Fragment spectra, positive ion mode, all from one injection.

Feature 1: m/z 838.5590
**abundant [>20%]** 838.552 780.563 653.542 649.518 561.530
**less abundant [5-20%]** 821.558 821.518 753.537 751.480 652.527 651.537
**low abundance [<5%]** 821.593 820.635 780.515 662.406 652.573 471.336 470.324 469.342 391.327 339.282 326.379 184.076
Level 4: C46H81NO10P+. Eluted at 5.5 min.
Peaks: 326.379 = C22H48N+; 561.530 = C40H67N+•; 662.406 = C33H61NO10P+; 780.515 = C43H75NO9P+ (loss of C3H6O); 821.558 = C46H80NO9P+•; 838.552 = precursor

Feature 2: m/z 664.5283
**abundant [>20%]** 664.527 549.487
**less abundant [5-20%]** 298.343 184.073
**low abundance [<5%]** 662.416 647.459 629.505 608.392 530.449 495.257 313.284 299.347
Level 3: PC O-28:0 | C36H74NO7P | [M+H]+. Sum composition; the individual chains are not resolved. Eluted at 5.7 min.
Peaks: 184.073 = C5H15NO4P+; 549.487 = C35H65O4+; 664.527 = precursor

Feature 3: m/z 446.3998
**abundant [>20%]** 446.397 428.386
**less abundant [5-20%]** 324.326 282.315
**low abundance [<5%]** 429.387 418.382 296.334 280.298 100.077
Ion formula C29H52NO2+; adduct and structure open. Confidence 0.99. Eluted at 5.8 min.
Peaks: 282.315 = C19H40N+; 324.326 = C21H42NO+; 428.386 = C29H50NO+ (loss of H2O); 446.397 = precursor

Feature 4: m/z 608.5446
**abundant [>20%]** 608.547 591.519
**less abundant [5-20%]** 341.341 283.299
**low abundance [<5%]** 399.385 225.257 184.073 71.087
Likely formula C34H70O7 ([M+NH4]+, ion C34H74NO7+). Likely class: Organooxygen compounds. Confidence 0.94. Eluted at 5.8 min.
Peaks: 225.257 = C16H33+; 283.299 = C19H39O+; 591.519 = C34H71O7+ (loss of NH3); 608.547 = precursor
Structure candidates for C34H70O7 [M+NH4]+, most likely first: CCCCCCCCCCCCCCCCOCC(C)OCC(C)OCC(C)OCC(C)OCC(C)OCC(C)O (in silico) (0.21); other (0.79)

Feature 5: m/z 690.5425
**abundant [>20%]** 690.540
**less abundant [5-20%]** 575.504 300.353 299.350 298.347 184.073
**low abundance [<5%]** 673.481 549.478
Lipid: PC O-30:1 (C38H76NO7P, [M+H]+). Eluted at 5.8 min.
Peaks: 184.073 = C5H15NO4P+; 298.347 = C20H44N+; 575.504 = C37H67O4+; 690.540 = precursor

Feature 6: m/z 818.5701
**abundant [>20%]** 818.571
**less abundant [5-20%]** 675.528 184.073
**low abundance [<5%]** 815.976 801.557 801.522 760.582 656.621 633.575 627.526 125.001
Ion formula probably C47H81NO8P+. Confidence 0.72. Eluted at 5.9 min.
Peaks: 184.073 = C5H15NO4P+; 818.571 = precursor

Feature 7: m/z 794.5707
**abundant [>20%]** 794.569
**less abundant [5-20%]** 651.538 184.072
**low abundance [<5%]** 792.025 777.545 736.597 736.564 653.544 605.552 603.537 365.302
Ion formula C45H81NO8P+; adduct and structure open. Likely class: Glycerophospholipids. Confidence 0.95. Eluted at 6.1 min.
Peaks: 184.072 = C5H15NO4P+; 605.552 = C39H73O4+; 651.538 = C43H71O4+; 736.564 = C43H79NO6P+ (loss of C2H2O2); 777.545 = C45H78O8P+ (loss of NH3); 794.569 = precursor

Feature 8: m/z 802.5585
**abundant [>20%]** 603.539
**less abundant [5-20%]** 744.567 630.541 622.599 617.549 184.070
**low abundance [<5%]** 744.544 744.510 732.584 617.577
Likely formula C43H80NO10P ([M+H]+, ion C43H81NO10P+). Likely class: Glycerophospholipids. Confidence 0.97. Eluted at 6.1 min.
Peaks: 617.549 = C40H73O4+
Structure candidates for C43H80NO10P [M+H]+, most likely first: CCCCCCCCC=CCCCCCCCC(=O)OCC(COP(=O)(O)OCC(N)C(=O)OC)OC(=O)CCCCCCCC=CCCCCCCCC (0.09); CCCCCCCCC=CCCCCCCCC(=O)OCC(COP(=O)(O)OC(C)C(N)C(=O)O)OC(=O)CCCCCCCC=CCCCCCCCC (0.05); CCCCCCCCC=CCCCCCCCC(=O)OCC(COP(=O)(O)OCCNCC(=O)O)OC(=O)CCCCCCCC=CCCCCCCCC (in silico) (0.03); other (0.83)

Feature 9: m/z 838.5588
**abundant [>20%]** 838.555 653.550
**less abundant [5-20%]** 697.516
PS 40:5, C46H80NO10P, [M+H]+; phosphatidylserine by its class-specific fragments. Eluted at 6.1 min.
Peaks: 697.516 = C40H74O7P+; 838.555 = precursor

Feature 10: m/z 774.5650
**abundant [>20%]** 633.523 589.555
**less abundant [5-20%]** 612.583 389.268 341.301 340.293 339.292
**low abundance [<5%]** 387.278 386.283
Likely formula C42H80NO9P ([M+H]+, ion C42H81NO9P+). Confidence 0.93. Eluted at 6.3 min.
Peaks: 339.292 = C24H37N+•; 389.268 = C24H37O4+; 589.555 = C39H73O3+; 633.523 = C36H74O6P+

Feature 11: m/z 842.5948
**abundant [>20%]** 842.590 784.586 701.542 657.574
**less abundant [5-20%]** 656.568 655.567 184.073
Lipid PS 40:3 (C46H84NO10P, [M+H]+); chains and positions are not fixed. Confidence 0.99. Eluted at 6.4 min.
Peaks: 184.073 = C5H15NO4P+; 655.567 = C43H75O4+; 784.586 = C44H83NO8P+ (loss of C2H2O2); 842.590 = precursor

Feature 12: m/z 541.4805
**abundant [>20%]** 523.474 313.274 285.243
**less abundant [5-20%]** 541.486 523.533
Likely formula C33H64O5 ([M+H]+, ion C33H65O5+). Confidence 1.00. Eluted at 6.4 min.
Peaks: 285.243 = C17H33O3+; 313.274 = C19H37O3+; 523.474 = C33H63O4+ (loss of H2O); 541.486 = precursor

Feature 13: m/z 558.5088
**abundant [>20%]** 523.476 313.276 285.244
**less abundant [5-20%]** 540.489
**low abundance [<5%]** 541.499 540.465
diacylglycerol; DG 14:0_16:0; C33H64O5; [M+NH4]+. Eluted at 6.4 min.
Peaks: 285.244 = C17H33O3+; 313.276 = C19H37O3+

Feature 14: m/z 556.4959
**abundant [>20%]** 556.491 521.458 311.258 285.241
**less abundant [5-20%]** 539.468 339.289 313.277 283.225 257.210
[M+NH4]+ of DG 14:0_16:1, C33H62O5 (rule-based lipid annotation). Eluted at 6.9 min.
Peaks: 257.210 = C15H29O3+; 283.225 = C17H31O3+; 285.241 = C17H33O3+; 311.258 = C19H35O3+; 339.289 = C21H39O3+; 521.458 = C33H61O4+ (loss of H2O + NH3); 539.468 = C33H63O5+ (loss of NH3); 556.491 = precursor

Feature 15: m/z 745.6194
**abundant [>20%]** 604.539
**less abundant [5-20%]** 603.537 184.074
Likely formula C42H85N2O6P ([M+H]+, ion C42H86N2O6P+). Likely class: Sphingolipids. Confidence 0.95. Eluted at 6.9 min.
Peaks: 184.074 = C5H15NO4P+; 604.539 = C35H75NO4P+

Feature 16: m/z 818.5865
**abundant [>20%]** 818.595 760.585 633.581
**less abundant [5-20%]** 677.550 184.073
Likely formula C44H84NO10P ([M+H]+, ion C44H85NO10P+). Likely class: Glycerophospholipids. Confidence 1.00. Eluted at 7.0 min.
Peaks: 184.073 = C5H15NO4P+; 633.581 = C41H77O4+; 677.550 = C38H78O7P+; 760.585 = C42H83NO8P+ (loss of C2H2O2); 818.595 = precursor

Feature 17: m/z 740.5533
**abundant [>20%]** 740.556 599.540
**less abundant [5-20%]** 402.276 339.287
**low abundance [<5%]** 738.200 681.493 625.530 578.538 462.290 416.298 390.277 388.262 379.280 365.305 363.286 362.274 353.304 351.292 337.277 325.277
Ion formula probably C42H79NO7P+. Eluted at 7.1 min.
Peaks: 339.287 = C21H39O3+; 353.304 = C22H41O3+; 365.305 = C23H41O3+; 599.540 = C40H71O3+; 625.530 = C38H74O4P+; 740.556 = precursor

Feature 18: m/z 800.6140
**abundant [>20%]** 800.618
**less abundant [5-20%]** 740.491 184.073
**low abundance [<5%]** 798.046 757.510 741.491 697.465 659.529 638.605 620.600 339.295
Ion formula C45H87NO8P+; adduct and structure open. Confidence 0.97. Eluted at 7.1 min.
Peaks: 184.073 = C5H15NO4P+; 620.600 = C40H78NO3+; 638.605 = C40H80NO4+; 800.618 = precursor

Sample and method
Organism or sample type: Mus musculus
Treatment: high-fat diet, diet reversed to control
Material: sciatic nerve
Time: 24 weeks of age
Strain: C57BL/6
Study: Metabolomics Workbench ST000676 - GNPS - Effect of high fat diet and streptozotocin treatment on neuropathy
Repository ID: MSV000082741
